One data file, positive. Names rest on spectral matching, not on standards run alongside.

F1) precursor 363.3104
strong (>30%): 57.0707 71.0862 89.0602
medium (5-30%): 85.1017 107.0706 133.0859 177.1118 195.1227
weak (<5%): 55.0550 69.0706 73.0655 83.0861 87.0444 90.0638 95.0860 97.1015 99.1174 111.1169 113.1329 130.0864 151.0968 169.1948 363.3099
C20H42O5, seen as [M+H]+. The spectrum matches 3,6,9,12-Tetraoxatetracosan-1-ol, CCCCCCCCCCCCOCCOCCOCCOCCO (MSI level 2). Branching and double-bond position are not determined by this spectrum. CE 27.5.
Peak assignments: 55.0550: C4H7+; 57.0707: C4H9+; 69.0706: C5H9+; 71.0862: C5H11+; 73.0655: C4H9O+; 83.0861: C6H11+; 85.1017: C6H13+; 87.0444: C4H7O2+; 97.1015: C7H13+; 99.1174: C7H15+; 107.0706: C4H11O3+; 111.1169: C8H15+; 113.1329: C8H17+; 151.0968: C6H15O4+; 169.1948: C12H25+ loss of C8H18O5; 195.1227: C8H19O5+ loss of C12H24; 363.3099: C20H43O5+ (precursor)

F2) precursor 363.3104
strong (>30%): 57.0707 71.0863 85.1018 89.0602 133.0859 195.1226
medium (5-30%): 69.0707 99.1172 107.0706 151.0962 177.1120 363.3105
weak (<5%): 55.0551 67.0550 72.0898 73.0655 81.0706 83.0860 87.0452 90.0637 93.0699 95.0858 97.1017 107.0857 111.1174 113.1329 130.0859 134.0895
Putatively 3,6,9,12-Tetraoxatetracosan-1-ol (C20H42O5, [M+H]+): CCCCCCCCCCCCOCCOCCOCCOCCO The spectrum does not place double bonds or branches. CE 27.5.
Peak assignments: 55.0551: C4H7+; 57.0707: C4H9+; 69.0707: C5H9+; 71.0863: C5H11+; 73.0655: C4H9O+; 83.0860: C6H11+; 85.1018: C6H13+; 97.1017: C7H13+; 99.1172: C7H15+; 107.0706: C4H11O3+; 111.1174: C8H15+; 113.1329: C8H17+; 151.0962: C6H15O4+; 195.1226: C8H19O5+ loss of C12H24; 363.3105: C20H43O5+ (precursor)

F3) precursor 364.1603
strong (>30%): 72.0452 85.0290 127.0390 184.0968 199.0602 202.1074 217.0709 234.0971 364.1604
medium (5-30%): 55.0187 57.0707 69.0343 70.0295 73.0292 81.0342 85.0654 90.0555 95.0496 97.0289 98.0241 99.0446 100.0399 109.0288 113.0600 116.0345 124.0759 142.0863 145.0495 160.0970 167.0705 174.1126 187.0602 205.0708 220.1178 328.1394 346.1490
Composition C15H26NO9+; not identified further. (p = 1.00). CE 27.5.
Peak assignments: 55.0187: C3H3O+; 57.0707: C4H9+; 69.0343: C4H5O+; 70.0295: C3H4NO+; 72.0452: C3H6NO+; 73.0292: C3H5O2+; 81.0342: C5H5O+; 85.0290: C4H5O2+; 85.0654: C5H9O+; 90.0555: C3H8NO2+; 95.0496: C6H7O+; 97.0289: C5H5O2+; 98.0241: C4H4NO2+; 99.0446: C5H7O2+; 100.0399: C4H6NO2+; 109.0288: C6H5O2+; 113.0600: C6H9O2+; 116.0345: C4H6NO3+; 124.0759: C7H10NO+; 127.0390: C6H7O3+; 142.0863: C7H12NO2+; 145.0495: C6H9O4+; 160.0970: C7H14NO3+; 167.0705: C9H11O3+ loss of C6H15NO6; 174.1126: C8H16NO3+ loss of C7H10O6; 184.0968: C9H14NO3+ loss of C6H12O6; 187.0602: C8H11O5+ loss of C7H15NO4; 199.0602: C9H11O5+ loss of C6H15NO4; 202.1074: C9H16NO4+ loss of C6H10O5; 205.0708: C8H13O6+ loss of C7H13NO3; 217.0709: C9H13O6+ loss of C6H13NO3; 220.1178: C9H18NO5+ loss of C6H8O4; 234.0971: C9H16NO6+ loss of C6H10O3; 328.1394: C15H22NO7+ loss of 2 H2O; 346.1490: C15H24NO8+ loss of H2O; 364.1604: C15H26NO9+ (precursor)

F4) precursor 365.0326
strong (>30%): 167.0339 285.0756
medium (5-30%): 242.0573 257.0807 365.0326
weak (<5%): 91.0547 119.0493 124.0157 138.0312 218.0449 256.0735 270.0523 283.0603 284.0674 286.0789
Ion C16H13O8S+, likely [M+H]+ of C16H12O8S; structure open. (p = 0.82). CE 27.5.
Peak assignments: 167.0339: C8H7O4+ loss of C8H6O4S; 257.0807: C15H13O4+ loss of CO4S; 285.0756: C16H13O5+ loss of SO3; 365.0326: C16H13O8S+ (precursor)

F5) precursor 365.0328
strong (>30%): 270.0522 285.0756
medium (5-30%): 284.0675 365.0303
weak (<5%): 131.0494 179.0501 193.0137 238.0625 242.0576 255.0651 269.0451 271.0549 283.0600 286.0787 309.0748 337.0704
Ion C16H13O8S+, likely [M+H]+ of C16H12O8S; structure open. (p = 0.85). CE 27.5.
Peak assignments: 255.0651: C15H11O4+ loss of CH2O4S; 270.0522: C15H10O5+•; 283.0600: C16H11O5+ loss of H2O3S; 285.0756: C16H13O5+ loss of SO3; 365.0303: C16H13O8S+ (precursor)

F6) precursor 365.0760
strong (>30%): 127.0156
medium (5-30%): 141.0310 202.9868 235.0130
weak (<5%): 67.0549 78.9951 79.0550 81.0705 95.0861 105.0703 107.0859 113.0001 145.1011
Not annotated. CE 27.5.

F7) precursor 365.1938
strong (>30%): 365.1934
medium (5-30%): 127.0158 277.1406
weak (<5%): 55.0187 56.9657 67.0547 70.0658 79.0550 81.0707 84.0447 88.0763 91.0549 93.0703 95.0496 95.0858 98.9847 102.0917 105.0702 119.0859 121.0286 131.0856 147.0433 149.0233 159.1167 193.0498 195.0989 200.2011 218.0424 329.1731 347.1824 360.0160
Ion C18H30NaO6+, likely [M+Na]+ of C18H30O6; structure open. (p = 0.96). CE 27.5.
Peak assignments: 55.0187: C3H3O+; 67.0547: C5H7+; 79.0550: C6H7+; 81.0707: C6H9+; 91.0549: C7H7+; 93.0703: C7H9+; 95.0496: C6H7O+; 95.0858: C7H11+; 105.0702: C8H9+; 119.0859: C9H11+; 121.0286: C7H5O2+; 131.0856: C10H11+; 147.0433: C9H7O2+; 149.0233: C8H5O3+; 159.1167: C12H15+; 193.0498: C10H9O4+ loss of C8H21NaO2; 195.0989: C9H16NaO3+ loss of C9H14O3; 277.1406: C14H22NaO4+ loss of C4H8O2; 347.1824: C18H28NaO5+ loss of H2O; 365.1934: C18H30NaO6+ (precursor)
Ranked candidates for C18H30O6 [M+Na]+: 0.11 2,3-Dinor-TXB2 (LMFA03030003), CCCCCC(O)C=CC1OC(O)CC(O)C1CC=CCC(=O)O; 0.89 none of these

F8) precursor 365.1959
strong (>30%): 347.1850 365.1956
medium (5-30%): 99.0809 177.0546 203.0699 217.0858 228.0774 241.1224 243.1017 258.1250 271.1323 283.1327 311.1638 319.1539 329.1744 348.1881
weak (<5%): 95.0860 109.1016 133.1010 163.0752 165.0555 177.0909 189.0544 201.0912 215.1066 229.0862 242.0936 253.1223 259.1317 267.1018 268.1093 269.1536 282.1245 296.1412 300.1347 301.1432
Ion C20H29O6+, likely [M+H]+ of C20H28O6; structure open. (p = 0.96). CE 27.5.
Peak assignments: 95.0860: C7H11+; 99.0809: C6H11O+; 133.1010: C10H13+; 163.0752: C10H11O2+; 165.0555: C9H9O3+; 177.0546: C10H9O3+ loss of C10H20O3; 177.0909: C11H13O2+ loss of C9H16O4; 201.0912: C13H13O2+ loss of C7H16O4; 203.0699: C12H11O3+ loss of C8H18O3; 215.1066: C14H15O2+ loss of C6H14O4; 217.0858: C13H13O3+ loss of C7H16O3; 267.1018: C17H15O3+ loss of C3H14O3; 269.1536: C18H21O2+ loss of C2H8O4; 271.1323: C17H19O3+ loss of C3H10O3; 283.1327: C18H19O3+ loss of C2H10O3; 301.1432: C18H21O4+ loss of C2H8O2; 311.1638: C20H23O3+ loss of 3 H2O; 319.1539: C18H23O5+ loss of C2H6O; 329.1744: C20H25O4+ loss of 2 H2O; 347.1850: C20H27O5+ loss of H2O; 365.1956: C20H29O6+ (precursor)

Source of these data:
Study organism: Scutellaria barbata
Acquired on: Q Exactive
Dataset: Reference metabolome of Scutellaria barbata, several tissues, redundant spectra removed
